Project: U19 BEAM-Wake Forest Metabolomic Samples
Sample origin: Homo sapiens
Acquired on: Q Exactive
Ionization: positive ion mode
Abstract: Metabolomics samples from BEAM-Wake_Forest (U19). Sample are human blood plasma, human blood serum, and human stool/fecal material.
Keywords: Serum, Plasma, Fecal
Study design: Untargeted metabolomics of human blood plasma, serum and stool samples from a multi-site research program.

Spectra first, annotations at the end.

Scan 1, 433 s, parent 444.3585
{"peakList": [[165.0912, 999, "C10H13O2+"], [426.3492, 467, "C27H44N3O+"], [164.0834, 245, "C10H12O2+•"], [205.1227, 227, "C13H17O2+"], [427.3520, 153], [83.0857, 136, "C6H11+"], [69.0702, 117, "C5H9+"], [203.1072, 111, "C13H15O2+"], [109.1014, 103, "C8H13+"], [428.3638, 103], [95.0855, 82, "C7H11+"], [111.1169, 76, "C8H15+"], [97.1013, 74, "C7H13+"], [81.0700, 71, "C6H9+"], [149.0961, 68, "C10H13O+"], [57.0704, 54, "C4H9+"], [166.0944, 52], [123.1171, 50, "C9H15+"], [177.0913, 50, "C11H13O2+"], [444.3581, 48, "precursor"], [191.1070, 47, "C12H15O2+"], [93.0698, 44, "C7H9+"]]}
Scan 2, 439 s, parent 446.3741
{"peakList": [[165.0912, 999, "C10H13O2+"], [428.3648, 607, "C27H46N3O+"], [164.0833, 416, "C10H12O2+•"], [429.3681, 255], [205.1227, 132, "C13H17O2+"], [166.0943, 91], [136.0886, 45]]}
Scan 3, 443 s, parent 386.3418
{"peakList": [[105.0700, 999, "C8H9+"], [122.0966, 687, "C8H12N+"], [386.3418, 606, "precursor"], [97.0648, 196, "C6H9O+"], [109.0649, 194, "C7H9O+"], [89.0597, 162], [95.0857, 87, "C7H11+"], [87.0442, 83], [123.1000, 81], [83.0858, 76, "C6H11+"], [81.0702, 74, "C6H9+"], [69.0703, 73, "C5H9+"], [129.0549, 73], [133.0863, 52], [57.0704, 49, "C4H9+"], [371.2265, 49], [106.0736, 48], [147.0655, 41], [352.7905, 36], [228.9391, 34], [206.2160, 34], [67.0545, 32]]}
Scan 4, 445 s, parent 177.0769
{"peakList": [[135.0794, 999, "C7H9N3+•"], [137.0825, 937], [134.0715, 471, "C7H8N3+"], [95.0604, 407, "C5H7N2+"], [136.0876, 402], [161.0821, 237], [135.0669, 225, "C6H7N4+"], [94.0526, 213, "C5H6N2+•"], [122.0715, 205, "C6H8N3+"], [82.0527, 186], [68.0498, 127, "C4H6N+"], [136.0829, 125], [110.0714, 115, "C5H8N3+"], [120.0559, 112, "C6H6N3+"], [97.0760, 104], [109.0760, 96, "C6H9N2+"], [96.0556, 89, "C4H6N3+"], [175.0981, 89], [177.0773, 89, "precursor"], [86.0238, 84], [136.0748, 83], [93.0447, 73, "C5H5N2+"]]}

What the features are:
1 (444.3585): C27H46N3O2+ fits the precursor and fragments; [M+H]+ of C27H45N3O2. Structure not assigned.
2 (446.3741): Level 4: C27H47N3O2 | [M+H]+.
3 (386.3418): Ion C26H44NO+, likely [M+H]+ of C26H43NO; structure open.
4 (177.0769): Tentative composition C8H9N4O+.
